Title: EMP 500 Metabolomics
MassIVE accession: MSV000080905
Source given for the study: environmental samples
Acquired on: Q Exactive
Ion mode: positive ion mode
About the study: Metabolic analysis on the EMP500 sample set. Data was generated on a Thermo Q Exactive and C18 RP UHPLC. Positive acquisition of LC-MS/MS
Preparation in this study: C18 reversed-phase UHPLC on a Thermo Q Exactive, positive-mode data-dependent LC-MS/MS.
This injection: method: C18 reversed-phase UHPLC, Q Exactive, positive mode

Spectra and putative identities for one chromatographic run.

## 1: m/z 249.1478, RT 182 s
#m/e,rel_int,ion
58.0656,6,
73.0287,4,
79.0544,9,C6H7+
81.0701,11,C6H9+
91.0542,5,C7H7+
93.0701,5,C7H9+
95.0855,5,C7H11+
107.0856,14,C8H11+
109.0648,8,C7H9O+
111.0441,12,C6H7O2+
119.0855,4,C9H11+
125.0597,5,C7H9O2+
137.0598,100,C8H9O2+
149.0962,4,
151.0755,4,C9H11O2+
161.0965,5,C11H13O+
175.1483,6,C13H19+
185.1326,8,C14H17+
203.1431,8,C14H19O+
213.1277,7,C15H17O+
231.1379,6,C15H19O2+
249.1483,13,precursor
Annotation: Composition C15H21O3+; not identified further. (p = 1.00)

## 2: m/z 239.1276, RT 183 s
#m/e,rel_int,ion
57.0340,1,
59.0496,13,C3H7O+
73.0286,1,
89.0597,28,C4H9O2+
91.0541,1,
95.0492,2,
105.0335,100,C7H5O+
106.0368,3,
133.0859,10,
163.0754,95,C10H11O2+
164.0788,3,
195.1223,1,
Annotation: C13H19O4+; most likely C13H18O4 as [M+H]+. No structure assigned. (p = 0.98).
Chance of each structure for C13H18O4 [M+H]+: 2-[2-(2-methoxyethoxy)ethoxy]-1-phenylethanone, COCCOCCOCC(=O)c1ccccc1: 14%; 1-(2-hydroxypropoxy)propan-2-yl benzoate, CC(O)COCC(C)OC(=O)c1ccccc1: 9%; not listed: 77%

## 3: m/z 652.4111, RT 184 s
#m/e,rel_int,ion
73.0651,2,C4H9O+
87.0442,15,C4H7O2+
89.0598,100,C4H9O2+
90.0630,2,
107.0703,2,
117.0910,1,C6H13O2+
131.0704,3,C6H11O3+
133.0860,56,
134.0895,1,
175.0966,2,C8H15O4+
177.1122,14,C8H17O4+
184.0737,2,
221.1385,2,C10H21O5+
447.3469,3,
Annotation: C28H58O15, [M+NH4]+: HO-PEG14-OH or an isomer (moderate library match). OCCOCCOCCOCCOCCOCCOCCOCCOCCOCCOCCOCCOCCOCCO

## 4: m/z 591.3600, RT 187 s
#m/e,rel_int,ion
73.0650,2,
87.0441,13,C4H7O2+
89.0598,100,C4H9O2+
90.0631,1,
95.0855,1,
104.1070,8,
107.0703,2,
131.0705,3,C6H11O3+
133.0860,48,
136.1122,1,
177.1122,11,C8H17O4+
184.0734,5,
196.1330,2,
257.1902,1,
447.3476,3,
Annotation: [M+H]+ of C26H54O14. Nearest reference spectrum HO-PEG13-OH, OCCOCCOCCOCCOCCOCCOCCOCCOCCOCCOCCOCCOCCO; the fit is partial, so an isomer is as likely.

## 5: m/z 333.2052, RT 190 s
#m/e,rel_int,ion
67.0545,4,C5H7+
79.0544,1,
81.0699,2,
85.1012,1,
93.0699,1,
95.0490,1,
107.0855,4,
109.0651,1,
109.1012,100,C8H13+
110.1045,3,
117.0697,1,
119.0854,1,
127.1117,3,
133.1010,1,
135.0803,11,C9H11O+
137.0961,2,
161.0962,1,
163.0753,11,C10H11O2+
179.1065,1,
315.1955,2,
333.2059,2,precursor
Annotation: Composition C20H29O4+; not identified further. Likely class: Prenol lipids. (p = 1.00)

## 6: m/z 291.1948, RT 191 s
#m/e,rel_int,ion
67.0546,33,C5H7+
69.0703,31,C5H9+
81.0699,38,C6H9+
91.0541,28,C7H7+
93.0697,43,C7H9+
95.0856,42,C7H11+
105.0699,36,C8H9+
107.0854,43,C8H11+
109.0646,57,C7H9O+
111.0805,28,C7H11O+
117.0696,32,C9H9+
119.0855,37,C9H11+
121.1013,25,C9H13+
131.0856,26,C10H11+
133.1011,28,
135.0805,84,C9H11O+
145.1013,46,C11H13+
149.0959,28,C10H13O+
151.0757,43,C9H11O2+
163.1118,31,C11H15O+
273.1850,100,C18H25O2+
291.1943,58,precursor
Annotation: Composition C18H27O3+; not identified further. (p = 1.00)

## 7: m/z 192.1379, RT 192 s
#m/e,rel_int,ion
72.0447,3,
87.0441,5,
91.0542,2,
93.0698,1,
97.0284,2,
100.0243,2,
100.0755,6,C5H10NO+
109.0649,3,
119.0491,100,C8H7O+
119.0852,1,
120.0525,3,
128.0192,13,
131.0854,2,
133.0645,2,
133.1011,2,
146.0298,1,
147.1169,1,
192.1382,81,precursor
Annotation: Composition C12H18NO+; not identified further. Likely class: Benzene and substituted derivatives. (p = 1.00)

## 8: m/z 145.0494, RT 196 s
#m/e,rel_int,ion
53.0391,3,
55.0183,4,C3H3O+
56.9652,3,
57.0339,5,C3H5O+
62.9294,5,
69.0338,12,C4H5O+
71.0494,29,C4H7O+
81.0144,11,
81.0336,11,C5H5O+
84.9598,12,
85.0285,18,C4H5O2+
85.0396,4,
90.0195,5,
97.0284,23,C5H5O2+
99.0440,100,C5H7O2+
100.0473,3,
103.9555,3,
109.0284,6,C6H5O2+
121.9661,30,
122.0192,26,
127.0389,32,C6H7O3+
145.0496,26,precursor
Annotation: Composition C6H9O4+; not identified further. (p = 1.00)

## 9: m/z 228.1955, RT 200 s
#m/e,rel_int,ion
55.0547,16,C4H7+
67.0545,31,C5H7+
69.0701,20,C5H9+
81.0700,47,C6H9+
83.0856,40,C6H11+
93.0698,15,C7H9+
95.0855,100,C7H11+
97.0648,9,C6H9O+
97.1012,29,C7H13+
107.0856,10,C8H11+
109.1012,65,C8H13+
111.0805,12,C7H11O+
119.0855,20,C9H11+
123.1167,9,C9H15+
133.1008,18,
137.0960,9,
147.1169,13,C11H15+
151.1479,13,C11H19+
175.1482,68,C13H19+
193.1587,29,C13H21O+
211.1690,8,C13H23O2+
228.1975,10,precursor
Annotation: Composition C13H26NO2+; not identified further. Likely class: Fatty Acyls. (p = 1.00)

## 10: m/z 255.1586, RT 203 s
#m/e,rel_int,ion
57.0703,8,C4H9+
87.0441,2,
95.0855,4,C7H11+
107.0855,2,
109.1012,16,C8H13+
111.0804,3,
123.1167,2,
125.0961,4,C8H13O+
135.0804,4,
137.0961,6,C9H13O+
139.0753,11,C8H11O2+
149.1325,11,C11H17+
151.1118,2,
151.1481,11,C11H19+
153.0910,2,
167.1430,8,C11H19O+
175.1481,2,
191.1430,4,C13H19O+
193.1588,4,
195.1380,100,C12H19O2+
196.1412,4,
255.1587,9,precursor
Annotation: Composition C14H23O4+; not identified further. (p = 0.99)

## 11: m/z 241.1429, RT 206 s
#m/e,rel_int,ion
67.0545,4,C5H7+
73.0286,9,C3H5O2+
79.0544,5,C6H7+
81.0700,8,C6H9+
83.0857,5,C6H11+
89.0596,12,C4H9O2+
93.0699,10,C7H9+
95.0854,19,C7H11+
107.0492,4,
107.0854,12,C8H11+
119.0854,5,C9H11+
121.1011,12,C9H13+
133.0860,5,
135.1167,39,C10H15+
145.1011,20,C11H13+
163.1117,65,C11H15O+
181.1221,12,C11H17O2+
195.1223,6,
209.1168,4,C12H17O3+
223.1697,5,
227.1278,100,C12H19O4+
228.1313,5,
Annotation: C13H21O4+; most likely C13H20O4 as [M+H]+. No structure assigned. (p = 0.98)

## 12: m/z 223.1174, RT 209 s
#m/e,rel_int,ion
73.0286,100,C3H5O2+
73.0650,4,
81.0699,3,
89.0597,65,C4H9O2+
95.0492,3,
107.0701,4,C4H11O3+
107.0855,3,
109.1012,3,
113.9635,5,
117.0911,4,
133.0858,22,
141.9586,5,
145.1011,3,
151.0965,3,
155.9745,7,
159.9690,5,
165.1274,5,
177.1117,3,
177.9559,5,
195.1224,9,C8H19O5+
200.9723,6,
223.1211,7,
Annotation: C9H19O6+; most likely C9H18O6 as [M+H]+. No structure assigned. Likely class: Carboxylic acids and derivatives. (p = 0.91).
Chance of each structure for C9H18O6 [M+H]+: 2-[2-[2-(2-hydroxyethoxy)ethoxy]ethoxy]ethyl formate, O=COCCOCCOCCOCCO: 61%; not listed: 39%

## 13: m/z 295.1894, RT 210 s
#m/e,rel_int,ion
81.0699,9,C6H9+
95.0854,5,C7H11+
107.0855,4,
109.0647,4,C7H9O+
111.0440,15,C6H7O2+
121.1012,5,C9H13+
125.0595,3,
133.1011,3,
135.1168,6,C10H15+
137.0596,100,C8H9O2+
138.0630,3,
147.1168,5,C11H15+
149.0962,3,
161.0962,6,C11H13O+
163.1119,3,
175.1116,5,C12H15O+
203.1795,8,C15H23+
213.1637,4,
231.1743,12,C16H23O+
249.1846,11,C16H25O2+
277.1792,35,C17H25O3+
295.1895,14,precursor
Annotation: Composition C17H27O4+; not identified further. (p = 0.99)

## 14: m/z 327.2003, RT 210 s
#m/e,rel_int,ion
73.0286,6,C3H5O2+
73.0649,1,
81.0701,1,
87.0441,4,
89.0597,100,C4H9O2+
90.0629,1,
99.0442,1,
107.0704,2,
133.0859,52,
134.0890,1,
151.0968,1,
177.1121,10,C8H17O4+
195.1227,1,
239.1485,2,
283.1746,4,
327.2000,5,precursor
Annotation: Composition C14H31O8+; not identified further. Likely class: Organooxygen compounds. May be an in-source fragment. (p = 1.00)

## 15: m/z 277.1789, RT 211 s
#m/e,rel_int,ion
67.0546,7,C5H7+
69.0701,7,C5H9+
79.0543,8,C6H7+
81.0701,20,C6H9+
91.0542,8,C7H7+
93.0699,11,C7H9+
95.0854,12,C7H11+
107.0852,9,C8H11+
109.0649,11,C7H9O+
111.0440,15,C6H7O2+
121.1012,10,C9H13+
131.0855,8,C10H11+
133.1010,8,
135.1167,8,C10H15+
137.0597,100,C8H9O2+
147.1168,9,C11H15+
157.1011,8,C12H13+
161.0962,7,C11H13O+
230.8809,8,
231.1747,9,C16H23O+
235.1702,8,C15H23O2+
277.1783,46,precursor
Annotation: Composition C17H25O3+; not identified further. (p = 1.00)

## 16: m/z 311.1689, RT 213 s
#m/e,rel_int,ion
69.0702,4,
73.0287,74,C3H5O2+
73.0651,1,
81.0700,4,
87.0440,3,
89.0597,100,C4H9O2+
93.0700,3,
95.0855,3,
105.0697,1,
107.0703,3,
107.0855,4,
109.0648,3,
117.0549,1,
119.0855,4,
123.0804,4,
125.0599,2,
133.0859,46,
145.1012,2,
177.1123,7,C8H17O4+
239.1487,4,
261.1487,3,
283.1743,9,C12H27O7+
Annotation: C13H27O8+; most likely C13H26O8 as [M+H]+. No structure assigned. Likely class: Carboxylic acids and derivatives. (p = 0.96).
Chance of each structure for C13H26O8 [M+H]+: O=COCCOCCOCCOCCOCCOCCO: 57%; O=C(O)CCOCCOCCOCCOCCOCCO: 3%; not listed: 40%

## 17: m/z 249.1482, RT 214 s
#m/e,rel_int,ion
67.0545,3,
79.0543,8,C6H7+
81.0700,14,C6H9+
91.0541,4,C7H7+
93.0699,4,C7H9+
95.0854,4,C7H11+
105.0695,4,
107.0854,16,C8H11+
109.0647,8,C7H9O+
111.0440,9,C6H7O2+
119.0857,5,C9H11+
125.0598,5,C7H9O2+
133.1008,3,
135.0803,6,C9H11O+
137.0596,100,C8H9O2+
147.0805,3,
175.1479,4,C13H19+
185.1322,7,C14H17+
203.1428,5,C14H19O+
213.1273,5,C15H17O+
231.1374,3,
249.1505,11,precursor
Annotation: Composition C15H21O3+; not identified further. (p = 1.00)

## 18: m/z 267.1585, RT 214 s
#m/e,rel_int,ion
73.0286,34,C3H5O2+
79.0544,4,C6H7+
81.0700,9,C6H9+
89.0597,39,
95.0855,6,C7H11+
107.0854,15,C8H11+
109.0647,5,C7H9O+
109.1010,4,C8H13+
111.0440,11,C6H7O2+
119.0856,5,C9H11+
125.0595,5,C7H9O2+
133.0859,19,
137.0596,100,C8H9O2+
175.1481,7,C13H19+
185.1325,8,C14H17+
203.1431,11,C14H19O+
213.1273,7,C15H17O+
221.1536,7,C14H21O2+
231.1383,4,C15H19O2+
239.1488,5,
249.1482,28,C15H21O3+
267.1587,26,precursor
Annotation: Composition C15H23O4+; not identified further. (p = 1.00)

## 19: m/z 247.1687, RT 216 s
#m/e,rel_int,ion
67.0545,28,C5H7+
69.0702,24,C5H9+
79.0545,27,C6H7+
81.0700,38,C6H9+
89.0233,17,
91.0542,76,C7H7+
93.0697,21,C7H9+
95.0854,20,C7H11+
105.0699,70,C8H9+
107.0854,16,C8H11+
117.0699,15,C9H9+
119.0856,61,C9H11+
124.0869,67,
131.0856,32,C10H11+
133.1011,64,
145.1013,72,C11H13+
147.1167,18,C11H15+
169.1010,16,C13H13+
187.1481,31,C14H19+
211.1479,22,C16H19+
229.1579,17,C16H21O+
247.1690,100,precursor
Annotation: Composition C16H23O2+; not identified further. (p = 1.00)

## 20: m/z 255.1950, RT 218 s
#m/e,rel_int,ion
69.0701,23,C5H9+
83.0856,18,C6H11+
87.0441,61,C4H7O2+
89.0597,38,
95.0854,36,C7H11+
107.0855,46,C8H11+
109.1012,83,C8H13+
113.0595,21,C6H9O2+
121.1012,41,C9H13+
133.0859,21,
135.1169,28,C10H15+
137.0961,24,C9H13O+
151.1116,21,C10H15O+
161.1325,27,C12H17+
175.1483,16,C13H19+
177.1637,35,C13H21+
179.1431,31,C12H19O+
191.1793,68,C14H23+
195.1379,19,C12H19O2+
219.1742,50,C15H23O+
237.1848,100,C15H25O2+
239.1488,19,
Annotation: Composition C15H27O3+; not identified further. (p = 1.00)

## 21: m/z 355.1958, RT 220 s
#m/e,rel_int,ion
67.0546,4,C5H7+
69.0702,4,
73.0286,83,C3H5O2+
79.0544,8,C6H7+
81.0700,6,C6H9+
83.0858,4,C6H11+
89.0597,100,C4H9O2+
91.0542,7,C7H7+
93.0699,8,C7H9+
105.0699,9,C8H9+
107.0491,21,C7H7O+
107.0855,4,
109.1013,4,
119.0856,4,
121.0647,5,C8H9O+
131.0849,5,C10H11+
133.0649,6,C9H9O+
133.0859,48,
177.1120,9,C8H17O4+
179.1429,4,C12H19O+
308.9000,4,
327.2015,4,C14H31O8+
Annotation: C15H31O9+; most likely C15H30O9 as [M+H]+. No structure assigned. (p = 0.85).
Chance of each structure for C15H30O9 [M+H]+: O=COCCOCCOCCOCCOCCOCCOCCO (in silico): 13%; O=C(O)CCOCCOCCOCCOCCOCCOCCO: 7%; not listed: 80%

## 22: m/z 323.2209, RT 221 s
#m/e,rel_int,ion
81.0700,35,C6H9+
91.0542,19,C7H7+
93.0698,25,C7H9+
95.0855,23,C7H11+
105.0699,21,C8H9+
109.0648,30,C7H9O+
119.0855,29,C9H11+
121.1010,21,C9H13+
131.0855,17,C10H11+
133.1011,40,
135.0803,17,C9H11O+
145.1012,19,C11H13+
147.1168,43,C11H15+
157.1011,22,C12H13+
171.1167,32,C13H15+
187.0964,23,C9H15O4+
187.1480,17,C14H19+
189.1637,60,C14H21+
203.1794,28,C15H23+
213.1638,75,C16H21+
231.1743,100,C16H23O+
323.2222,25,precursor
Annotation: Composition C19H31O4+; not identified further. (p = 1.00)

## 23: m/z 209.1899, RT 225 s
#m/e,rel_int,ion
57.0703,19,C4H9+
59.0496,10,C3H7O+
69.0702,7,C5H9+
81.0700,6,C6H9+
83.0856,21,C6H11+
84.9597,8,
85.1012,18,C6H13+
93.0699,7,C7H9+
95.0855,39,C7H11+
97.0648,6,C6H9O+
107.0855,20,C8H11+
109.1012,19,C8H13+
111.0805,10,C7H11O+
121.1011,12,C9H13+
123.1168,5,C9H15+
125.0961,40,C8H13O+
135.1168,35,C10H15+
150.0662,8,
153.1274,74,C10H17O+
167.1429,12,C11H19O+
191.1794,9,C14H23+
209.1900,100,precursor
Annotation: Composition C14H25O+; not identified further. (p = 1.00).
Chance of each structure for C14H26O2 [M+H-H2O]+: 2,4,7,9-Tetramethyl-5-decyne-4,7-diol, CC(C)CC(C)(O)C#CC(C)(O)CC(C)C: 30%; not listed: 70%

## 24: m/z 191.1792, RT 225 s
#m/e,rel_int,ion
55.0547,4,C4H7+
57.0704,5,C4H9+
69.0701,7,C5H9+
83.0856,19,C6H11+
91.0540,4,
93.0698,8,C7H9+
95.0854,5,C7H11+
97.0284,5,
97.1013,3,
105.0697,3,
107.0855,25,C8H11+
109.1011,5,C8H13+
119.0854,10,C9H11+
121.1011,28,C9H13+
128.0191,16,
133.1010,3,
135.0809,4,
135.1168,100,C10H15+
136.1203,4,
149.0960,3,
149.1325,10,C11H17+
191.1793,28,precursor
Annotation: Composition C14H23+; not identified further. (p = 1.00)

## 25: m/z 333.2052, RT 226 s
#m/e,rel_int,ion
91.0540,6,C7H7+
93.0701,7,C7H9+
105.0699,8,C8H9+
107.0855,12,C8H11+
109.0647,13,C7H9O+
109.1010,10,C8H13+
119.0854,8,C9H11+
121.1012,10,C9H13+
133.1013,8,
135.0803,7,C9H11O+
145.1012,7,C11H13+
147.0805,6,C10H11O+
149.0961,100,C10H13O+
157.1014,7,C12H13+
171.1167,6,C13H15+
189.1269,9,C13H17O+
197.1326,11,C15H17+
211.1485,5,C16H19+
213.1633,6,C16H21+
215.1434,5,C15H19O+
255.1738,15,C18H23O+
333.2033,34,precursor
Annotation: Composition C20H29O4+; not identified further. (p = 1.00)
